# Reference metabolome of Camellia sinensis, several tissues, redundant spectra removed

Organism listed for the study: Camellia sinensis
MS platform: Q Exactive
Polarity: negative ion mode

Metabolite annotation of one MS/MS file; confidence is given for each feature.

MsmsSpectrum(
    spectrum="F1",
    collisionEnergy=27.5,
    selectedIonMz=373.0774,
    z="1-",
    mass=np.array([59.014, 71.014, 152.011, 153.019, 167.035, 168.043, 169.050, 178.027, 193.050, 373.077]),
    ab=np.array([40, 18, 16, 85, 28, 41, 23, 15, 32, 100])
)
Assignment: Ion formula probably C15H17O11-. (p = 0.83).
Annotated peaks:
373.077 precursor
193.050 C10H9O4-
178.027 C9H6O4-•
169.050 C8H9O4-
168.043 C8H8O4-•
167.035 C8H7O4-
153.019 C7H5O4-
152.011 C7H4O4-•
71.014 C3H3O2-
59.014 C2H3O2-

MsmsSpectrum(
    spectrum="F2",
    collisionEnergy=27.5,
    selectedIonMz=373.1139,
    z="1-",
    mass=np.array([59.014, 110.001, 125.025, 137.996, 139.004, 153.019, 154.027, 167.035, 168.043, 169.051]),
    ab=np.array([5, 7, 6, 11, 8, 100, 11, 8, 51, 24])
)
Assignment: Ion C16H21O10-, likely [M-H]- of C16H22O10; structure open. Likely class: Organooxygen compounds. (p = 0.99).
Annotated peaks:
169.051 C8H9O4-
168.043 C8H8O4-•
167.035 C8H7O4-
154.027 C7H6O4-•
153.019 C7H5O4-
125.025 C6H5O3-
59.014 C2H3O2-

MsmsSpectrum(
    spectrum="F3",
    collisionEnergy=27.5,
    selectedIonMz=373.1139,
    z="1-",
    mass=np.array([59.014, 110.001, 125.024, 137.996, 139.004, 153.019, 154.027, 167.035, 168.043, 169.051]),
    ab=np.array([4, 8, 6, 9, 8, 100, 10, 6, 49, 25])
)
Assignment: Ion C16H21O10-, likely [M-H]- of C16H22O10; structure open. Likely class: Organooxygen compounds. (p = 0.99).
Annotated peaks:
169.051 C8H9O4-
168.043 C8H8O4-•
167.035 C8H7O4-
154.027 C7H6O4-•
153.019 C7H5O4-
125.024 C6H5O3-
59.014 C2H3O2-

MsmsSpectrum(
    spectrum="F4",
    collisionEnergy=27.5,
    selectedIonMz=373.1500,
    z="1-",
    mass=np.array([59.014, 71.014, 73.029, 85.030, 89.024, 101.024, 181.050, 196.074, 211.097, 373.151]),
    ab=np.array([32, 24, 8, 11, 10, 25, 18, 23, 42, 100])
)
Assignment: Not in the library, but it fragments like 2-[4-(3-hydroxybutyl)phenoxy]-6-(hydroxymethyl)oxane-3,4,5-triol (CC(O)CCc1ccc(OC2OC(CO)C(O)C(O)C2O)cc1) offset by +46.0055 = +CH2O2. So [M-H]- of C17H26O9. The link is tentative.
Annotated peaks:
373.151 precursor
211.097 C11H15O4-
101.024 C4H5O3-
89.024 C3H5O3-
85.030 C4H5O2-
73.029 C3H5O2-
71.014 C3H3O2-
59.014 C2H3O2-

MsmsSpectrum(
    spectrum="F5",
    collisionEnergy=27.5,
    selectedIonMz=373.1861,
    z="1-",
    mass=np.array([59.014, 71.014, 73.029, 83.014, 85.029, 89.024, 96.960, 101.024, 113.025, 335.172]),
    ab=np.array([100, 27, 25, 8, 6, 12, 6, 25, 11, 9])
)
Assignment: Ion C18H29O8-, likely [M-H]- of C18H30O8; structure open. (p = 0.93).
Annotated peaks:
335.172 C15H27O8- (C3H2 lost)
113.025 C5H5O3-
101.024 C4H5O3-
89.024 C3H5O3-
85.029 C4H5O2-
83.014 C4H3O2-
73.029 C3H5O2-
71.014 C3H3O2-
59.014 C2H3O2-

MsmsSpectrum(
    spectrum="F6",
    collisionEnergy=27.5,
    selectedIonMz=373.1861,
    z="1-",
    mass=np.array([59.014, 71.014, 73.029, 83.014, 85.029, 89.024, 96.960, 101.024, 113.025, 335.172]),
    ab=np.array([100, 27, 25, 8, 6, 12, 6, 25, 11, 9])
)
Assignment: C18H30O8, [M-H]-: 2-[2-[(Z)-pent-2-enyl]-3-[3,4,5-trihydroxy-6-(hydroxymethyl)oxan-2-yl]oxycyclopentyl]acetic acid or an isomer (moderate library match). C1(CC=CCC)C(CC(=O)O)CCC1OC1OC(CO)C(O)C(O)C1O.
Annotated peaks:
113.025 C5H5O3-
101.024 C4H5O3-
89.024 C3H5O3-
85.029 C4H5O2-
83.014 C4H3O2-
73.029 C3H5O2-
71.014 C3H3O2-
59.014 C2H3O2-

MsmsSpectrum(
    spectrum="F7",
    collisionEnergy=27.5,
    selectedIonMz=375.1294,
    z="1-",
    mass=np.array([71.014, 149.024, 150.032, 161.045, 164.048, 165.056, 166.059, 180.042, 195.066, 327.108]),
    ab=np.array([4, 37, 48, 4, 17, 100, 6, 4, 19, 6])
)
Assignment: Ion C16H23O10-, likely [M-H]- of C16H24O10; structure open. Likely class: Organooxygen compounds. (p = 1.00).
Ranked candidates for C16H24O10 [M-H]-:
Guaiacylglycerol 2-glucoside, COc1cc(C(O)C(CO)OC2OC(CO)C(O)C(O)C2O)ccc1O (20%)
COc1cc(C(CO)C(O)OC2OC(CO)C(O)C(O)C2O)ccc1O (5%)
COc1cc(C(O)C(O)CO)ccc1OC1OC(CO)C(O)C(O)C1O (4%)
other (71%)
Annotated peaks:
195.066 C10H11O4-
165.056 C9H9O3-
164.048 C9H8O3-•
161.045 C6H9O5-
150.032 C8H6O3-•
149.024 C8H5O3-
71.014 C3H3O2-

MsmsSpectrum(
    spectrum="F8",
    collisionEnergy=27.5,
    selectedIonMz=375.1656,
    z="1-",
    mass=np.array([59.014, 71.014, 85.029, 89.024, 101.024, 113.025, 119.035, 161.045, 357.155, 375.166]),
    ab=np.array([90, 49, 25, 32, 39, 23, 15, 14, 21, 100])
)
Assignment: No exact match. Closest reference: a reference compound, CC1=C(COC2OC(CO)C(O)C(O)C2O)C(C(CO)C(=O)O)CC1 ([M-H]- 361.1504), shifted by +14.0157 (+CH2). Likely C17H28O9, observed as [M-H]-. Likely change: one more CH2 (methylated form or homolog). Treat the relationship as a lead only.
Annotated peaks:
375.166 precursor
357.155 C17H25O8- (H2O lost)
161.045 C6H9O5-
119.035 C4H7O4-
113.025 C5H5O3-
101.024 C4H5O3-
89.024 C3H5O3-
85.029 C4H5O2-
71.014 C3H3O2-
59.014 C2H3O2-

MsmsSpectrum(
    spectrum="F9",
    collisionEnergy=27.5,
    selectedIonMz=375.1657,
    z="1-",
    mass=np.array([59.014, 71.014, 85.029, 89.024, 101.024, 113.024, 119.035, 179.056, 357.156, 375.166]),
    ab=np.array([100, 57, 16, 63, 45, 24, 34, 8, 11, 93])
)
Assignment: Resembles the [M-H]- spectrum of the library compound (CC1=C(COC2OC(CO)C(O)C(O)C2O)C(C(CO)C(=O)O)CC1, m/z 361.1504); the precursor differs by +CH2. So [M-H]- of C17H28O9. Likely change: one more CH2 (methylated form or homolog).
Annotated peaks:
375.166 precursor
357.156 C17H25O8- (H2O lost)
179.056 C6H11O6-
119.035 C4H7O4-
113.024 C5H5O3-
101.024 C4H5O3-
89.024 C3H5O3-
85.029 C4H5O2-
71.014 C3H3O2-
59.014 C2H3O2-

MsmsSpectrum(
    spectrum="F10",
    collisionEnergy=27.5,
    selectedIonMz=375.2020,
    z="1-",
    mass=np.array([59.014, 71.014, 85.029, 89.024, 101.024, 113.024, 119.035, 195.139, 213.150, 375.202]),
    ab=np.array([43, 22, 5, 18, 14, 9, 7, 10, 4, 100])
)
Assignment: Ion C18H31O8-, likely [M-H]- of C18H32O8; structure open. (p = 0.99).
Ranked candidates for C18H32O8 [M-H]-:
O=C(O)CCCCCCCC=CCCOC1OC(CO)C(O)C(O)C1O (25%)
other (75%)
Annotated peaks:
375.202 precursor
213.150 C12H21O3-
195.139 C12H19O2-
119.035 C4H7O4-
113.024 C5H5O3-
101.024 C4H5O3-
89.024 C3H5O3-
85.029 C4H5O2-
71.014 C3H3O2-
59.014 C2H3O2-

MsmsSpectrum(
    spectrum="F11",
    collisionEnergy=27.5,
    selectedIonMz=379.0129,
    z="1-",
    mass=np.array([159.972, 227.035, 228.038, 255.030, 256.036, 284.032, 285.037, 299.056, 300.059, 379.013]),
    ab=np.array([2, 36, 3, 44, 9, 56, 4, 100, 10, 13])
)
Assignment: Ion C16H11O9S-, likely [M-H]- of C16H12O9S; structure open. Likely class: Flavonoids. (p = 0.98).
Ranked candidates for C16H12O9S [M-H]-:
COc1c(-c2ccc(O)cc2)oc2cc(OS(=O)(=O)O)cc(O)c2c1=O (in silico) (13%)
other (87%)
Annotated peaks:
379.013 precursor
299.056 C16H11O6- (SO3 lost)
284.032 C15H8O6-•
227.035 C13H7O4-

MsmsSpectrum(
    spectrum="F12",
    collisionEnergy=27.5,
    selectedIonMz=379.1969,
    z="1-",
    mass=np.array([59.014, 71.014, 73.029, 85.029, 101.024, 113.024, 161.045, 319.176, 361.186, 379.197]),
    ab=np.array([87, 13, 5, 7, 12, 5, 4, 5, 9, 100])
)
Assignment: The ion is C17H31O9-. (p = 1.00).
Annotated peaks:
379.197 precursor
161.045 C6H9O5-
113.024 C5H5O3-
101.024 C4H5O3-
85.029 C4H5O2-
73.029 C3H5O2-
71.014 C3H3O2-
59.014 C2H3O2-

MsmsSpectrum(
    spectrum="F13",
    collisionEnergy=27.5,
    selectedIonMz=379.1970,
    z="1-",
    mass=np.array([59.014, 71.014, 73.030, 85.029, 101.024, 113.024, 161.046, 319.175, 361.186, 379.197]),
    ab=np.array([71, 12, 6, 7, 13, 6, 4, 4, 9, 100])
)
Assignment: The ion is C17H31O9-. (p = 1.00).
Annotated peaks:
379.197 precursor
361.186 C17H29O8- (H2O lost)
161.046 C6H9O5-
113.024 C5H5O3-
101.024 C4H5O3-
85.029 C4H5O2-
73.030 C3H5O2-
71.014 C3H3O2-
59.014 C2H3O2-

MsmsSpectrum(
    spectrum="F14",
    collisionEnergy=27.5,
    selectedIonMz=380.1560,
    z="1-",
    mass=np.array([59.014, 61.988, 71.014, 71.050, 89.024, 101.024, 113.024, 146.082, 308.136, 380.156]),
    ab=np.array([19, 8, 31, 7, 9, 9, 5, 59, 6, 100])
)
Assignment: The ion is C15H26NO10-. Likely class: Fatty Acyls. (p = 1.00).
Annotated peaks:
380.156 precursor
308.136 C12H22NO8- (C3H4O2 lost)
146.082 C6H12NO3-
113.024 C5H5O3-
101.024 C4H5O3-
89.024 C3H5O3-
71.050 C4H7O-
71.014 C3H3O2-
59.014 C2H3O2-

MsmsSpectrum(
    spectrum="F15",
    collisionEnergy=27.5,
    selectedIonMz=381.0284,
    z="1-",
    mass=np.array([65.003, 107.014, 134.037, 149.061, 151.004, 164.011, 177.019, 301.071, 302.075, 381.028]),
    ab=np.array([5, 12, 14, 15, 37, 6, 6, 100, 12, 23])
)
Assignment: Ion C16H13O9S-, likely [M-H]- of C16H14O9S; structure open. (p = 0.95).
Ranked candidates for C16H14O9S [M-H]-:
hesperetin 3'-O-sulfate, COc1ccc(C2CC(=O)c3c(O)cc(O)cc3O2)cc1OS(=O)(=O)O (11%)
COc1cc(C2CC(=O)c3c(O)cc(O)cc3O2)ccc1OS(=O)(=O)O (in silico) (3%)
other (86%)
Annotated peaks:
381.028 precursor
301.071 C16H13O6- (SO3 lost)
177.019 C9H5O4-
149.061 C9H9O2-
134.037 C8H6O2-•
65.003 C4HO-

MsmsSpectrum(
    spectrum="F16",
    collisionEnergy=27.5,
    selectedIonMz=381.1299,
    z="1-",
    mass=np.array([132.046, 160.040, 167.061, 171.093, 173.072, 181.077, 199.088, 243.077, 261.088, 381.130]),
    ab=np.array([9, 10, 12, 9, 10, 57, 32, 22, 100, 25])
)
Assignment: Ion C17H21N2O8-, likely [M-H]- of C17H22N2O8; structure open. (p = 0.93).
Ranked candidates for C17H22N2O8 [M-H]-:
NC(Cc1c(C2(O)OC(CO)C(O)C(O)C2O)[nH]c2ccccc12)C(=O)O (16%)
other (84%)
Annotated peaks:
381.130 precursor
261.088 C13H13N2O4-
243.077 C13H11N2O3-
199.088 C12H11N2O-
181.077 C12H9N2-
173.072 C10H9N2O-
171.093 C11H11N2-
167.061 C11H7N2-
160.040 C9H6NO2-
132.046 C8H6NO-

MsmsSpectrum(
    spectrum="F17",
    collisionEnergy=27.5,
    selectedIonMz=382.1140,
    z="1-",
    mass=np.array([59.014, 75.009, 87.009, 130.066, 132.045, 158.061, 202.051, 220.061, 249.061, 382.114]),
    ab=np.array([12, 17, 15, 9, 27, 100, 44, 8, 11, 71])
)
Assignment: Ion C17H20NO9-, likely [M-H]- of C17H21NO9; structure open. (p = 1.00).
Ranked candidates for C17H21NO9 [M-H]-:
O=C(O)C(Cc1c[nH]c2ccc(O)cc12)OC1OC(CO)C(O)C(O)C1O (in silico) (9%)
O=C(O)C(CC1C(=O)Nc2ccccc21)OC1OC(CO)C(O)C(O)C1O (in silico) (3%)
other (88%)
Annotated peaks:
382.114 precursor
249.061 C9H13O8-
220.061 C11H10NO4-
202.051 C11H8NO3-
158.061 C10H8NO-
132.045 C8H6NO-
130.066 C9H8N-
87.009 C3H3O3-
75.009 C2H3O3-
59.014 C2H3O2-

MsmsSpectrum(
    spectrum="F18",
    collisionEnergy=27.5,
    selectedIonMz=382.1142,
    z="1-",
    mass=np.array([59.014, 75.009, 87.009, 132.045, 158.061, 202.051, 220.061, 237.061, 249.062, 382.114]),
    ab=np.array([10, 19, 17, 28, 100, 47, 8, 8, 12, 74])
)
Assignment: Ion C17H20NO9-, likely [M-H]- of C17H21NO9; structure open. (p = 1.00).
Ranked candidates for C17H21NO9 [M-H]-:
O=C(O)C(Cc1c[nH]c2ccc(O)cc12)OC1OC(CO)C(O)C(O)C1O (in silico) (9%)
O=C(O)C(CC1C(=O)Nc2ccccc21)OC1OC(CO)C(O)C(O)C1O (in silico) (3%)
other (88%)
Annotated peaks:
382.114 precursor
249.062 C9H13O8-
237.061 C8H13O8-
220.061 C11H10NO4-
202.051 C11H8NO3-
158.061 C10H8NO-
132.045 C8H6NO-
87.009 C3H3O3-
75.009 C2H3O3-
59.014 C2H3O2-

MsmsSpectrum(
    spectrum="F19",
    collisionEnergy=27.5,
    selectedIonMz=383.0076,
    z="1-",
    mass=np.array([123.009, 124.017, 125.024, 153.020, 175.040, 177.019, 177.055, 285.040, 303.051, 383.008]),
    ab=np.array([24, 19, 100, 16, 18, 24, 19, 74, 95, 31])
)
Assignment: Ion C15H11O10S-, likely [M-H]- of C15H12O10S; structure open. Likely class: Flavonoids. (p = 0.97).
Annotated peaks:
383.008 precursor
303.051 C15H11O7- (SO3 lost)
285.040 C15H9O6- (H2O4S lost)
177.019 C9H5O4-
175.040 C10H7O3-
153.020 C7H5O4-
125.024 C6H5O3-
124.017 C6H4O3-•

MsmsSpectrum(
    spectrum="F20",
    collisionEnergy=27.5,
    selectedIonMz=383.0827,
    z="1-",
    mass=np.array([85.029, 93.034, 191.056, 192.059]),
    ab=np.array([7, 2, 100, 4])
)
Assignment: Ion formula probably C13H19O13-. (p = 0.65).
Annotated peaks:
191.056 C7H11O6-
85.029 C4H5O2-

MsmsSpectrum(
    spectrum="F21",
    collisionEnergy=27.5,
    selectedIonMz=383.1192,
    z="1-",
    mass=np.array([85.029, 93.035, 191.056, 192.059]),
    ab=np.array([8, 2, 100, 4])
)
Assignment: The ion is C14H23O12-. (p = 1.00).
Annotated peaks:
191.056 C7H11O6-
85.029 C4H5O2-

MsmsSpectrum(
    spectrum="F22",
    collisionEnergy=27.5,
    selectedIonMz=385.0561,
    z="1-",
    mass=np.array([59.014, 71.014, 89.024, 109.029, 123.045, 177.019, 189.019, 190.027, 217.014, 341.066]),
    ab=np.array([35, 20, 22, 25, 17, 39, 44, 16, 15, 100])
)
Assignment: Ion C19H13O9-, likely [M-H]- of C19H14O9; structure open. (p = 0.97).
Ranked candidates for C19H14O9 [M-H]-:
O=C(O)c1cc(=O)oc2cc(O)c3c(c12)OC(c1ccc(O)c(O)c1)C(O)C3 (11%)
other (89%)
Annotated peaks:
341.066 C18H13O7- (CO2 lost)
190.027 C10H6O4-•
177.019 C9H5O4-
123.045 C7H7O2-
109.029 C6H5O2-
89.024 C3H5O3-
71.014 C3H3O2-
59.014 C2H3O2-

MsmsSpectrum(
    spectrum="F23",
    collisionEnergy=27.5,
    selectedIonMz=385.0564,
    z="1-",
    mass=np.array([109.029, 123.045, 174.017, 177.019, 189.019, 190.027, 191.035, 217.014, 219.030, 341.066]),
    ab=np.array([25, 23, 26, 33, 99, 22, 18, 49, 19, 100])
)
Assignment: Ion C19H13O9-, likely [M-H]- of C19H14O9; structure open. (p = 0.98).
Ranked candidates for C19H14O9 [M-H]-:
O=C(O)c1cc(=O)oc2cc(O)c3c(c12)OC(c1ccc(O)c(O)c1)C(O)C3 (11%)
other (89%)
Annotated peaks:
341.066 C18H13O7- (CO2 lost)
219.030 C11H7O5-
191.035 C10H7O4-
190.027 C10H6O4-•
177.019 C9H5O4-
174.017 C6H6O6-•
123.045 C7H7O2-
109.029 C6H5O2-

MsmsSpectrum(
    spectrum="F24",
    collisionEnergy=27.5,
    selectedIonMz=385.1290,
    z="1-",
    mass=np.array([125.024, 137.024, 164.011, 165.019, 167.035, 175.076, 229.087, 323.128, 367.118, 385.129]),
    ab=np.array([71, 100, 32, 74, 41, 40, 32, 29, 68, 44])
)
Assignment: Ion C21H21O7-, likely [M-H]- of C21H22O7; structure open. (p = 0.97).
Annotated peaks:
385.129 precursor
229.087 C14H13O3-
175.076 C11H11O2-
167.035 C8H7O4-
165.019 C8H5O4-
137.024 C7H5O3-
125.024 C6H5O3-

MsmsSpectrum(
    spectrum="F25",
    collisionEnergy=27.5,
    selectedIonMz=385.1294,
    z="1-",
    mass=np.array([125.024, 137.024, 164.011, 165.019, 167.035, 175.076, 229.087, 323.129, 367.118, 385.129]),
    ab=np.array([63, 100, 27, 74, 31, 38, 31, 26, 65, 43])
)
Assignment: Ion C21H21O7-, likely [M-H]- of C21H22O7; structure open. (p = 0.97).
Annotated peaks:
385.129 precursor
367.118 C21H19O6- (H2O lost)
323.129 C20H19O4- (CH2O3 lost)
229.087 C14H13O3-
175.076 C11H11O2-
167.035 C8H7O4-
165.019 C8H5O4-
137.024 C7H5O3-
125.024 C6H5O3-

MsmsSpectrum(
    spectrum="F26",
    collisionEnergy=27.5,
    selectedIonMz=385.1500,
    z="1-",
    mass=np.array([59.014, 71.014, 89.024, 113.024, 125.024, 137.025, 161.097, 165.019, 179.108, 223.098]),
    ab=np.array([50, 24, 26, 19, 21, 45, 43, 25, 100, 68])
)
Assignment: Ion C18H25O9-, likely [M-H]- of C18H26O9; structure open. (p = 0.96).
Annotated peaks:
223.098 C12H15O4-
179.108 C11H15O2-
165.019 C8H5O4-
161.097 C11H13O-
137.025 C7H5O3-
125.024 C6H5O3-
113.024 C5H5O3-
89.024 C3H5O3-
71.014 C3H3O2-
59.014 C2H3O2-

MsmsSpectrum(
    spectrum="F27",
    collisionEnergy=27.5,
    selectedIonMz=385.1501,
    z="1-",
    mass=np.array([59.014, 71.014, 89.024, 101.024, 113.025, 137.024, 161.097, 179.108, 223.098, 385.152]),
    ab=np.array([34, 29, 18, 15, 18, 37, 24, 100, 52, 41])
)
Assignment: Ion C18H25O9-, likely [M-H]- of C18H26O9; structure open. (p = 0.94).
Annotated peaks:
385.152 precursor
223.098 C12H15O4-
179.108 C11H15O2-
161.097 C11H13O-
137.024 C7H5O3-
113.025 C5H5O3-
101.024 C4H5O3-
89.024 C3H5O3-
71.014 C3H3O2-
59.014 C2H3O2-

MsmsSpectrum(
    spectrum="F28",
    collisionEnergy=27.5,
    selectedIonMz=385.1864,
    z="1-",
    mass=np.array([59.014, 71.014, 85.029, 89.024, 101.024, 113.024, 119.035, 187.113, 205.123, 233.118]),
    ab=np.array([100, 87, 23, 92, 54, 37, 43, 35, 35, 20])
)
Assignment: Ion C19H29O8-, likely [M-H]- of C19H30O8; structure open. (p = 0.98).
Annotated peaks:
233.118 C14H17O3-
205.123 C13H17O2-
187.113 C13H15O-
119.035 C4H7O4-
113.024 C5H5O3-
101.024 C4H5O3-
89.024 C3H5O3-
85.029 C4H5O2-
71.014 C3H3O2-
59.014 C2H3O2-

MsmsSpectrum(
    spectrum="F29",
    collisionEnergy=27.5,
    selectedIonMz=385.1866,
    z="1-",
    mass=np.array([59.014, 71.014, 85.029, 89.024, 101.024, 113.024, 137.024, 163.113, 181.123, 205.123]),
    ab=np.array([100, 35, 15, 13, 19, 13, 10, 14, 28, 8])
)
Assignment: Ion C19H29O8-, likely [M-H]- of C19H30O8; structure open. (p = 0.98).
Annotated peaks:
205.123 C13H17O2-
181.123 C11H17O2-
163.113 C11H15O-
137.024 C7H5O3-
113.024 C5H5O3-
101.024 C4H5O3-
89.024 C3H5O3-
85.029 C4H5O2-
71.014 C3H3O2-
59.014 C2H3O2-

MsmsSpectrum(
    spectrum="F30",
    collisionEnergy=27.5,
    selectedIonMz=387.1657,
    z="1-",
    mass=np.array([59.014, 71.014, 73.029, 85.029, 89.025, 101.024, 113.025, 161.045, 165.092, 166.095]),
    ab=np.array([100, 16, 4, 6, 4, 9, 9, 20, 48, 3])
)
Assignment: Ion C18H27O9-, likely [M-H]- of C18H28O9; structure open. (p = 0.80).
Annotated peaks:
165.092 C10H13O2-
161.045 C6H9O5-
113.025 C5H5O3-
101.024 C4H5O3-
85.029 C4H5O2-
73.029 C3H5O2-
71.014 C3H3O2-
59.014 C2H3O2-
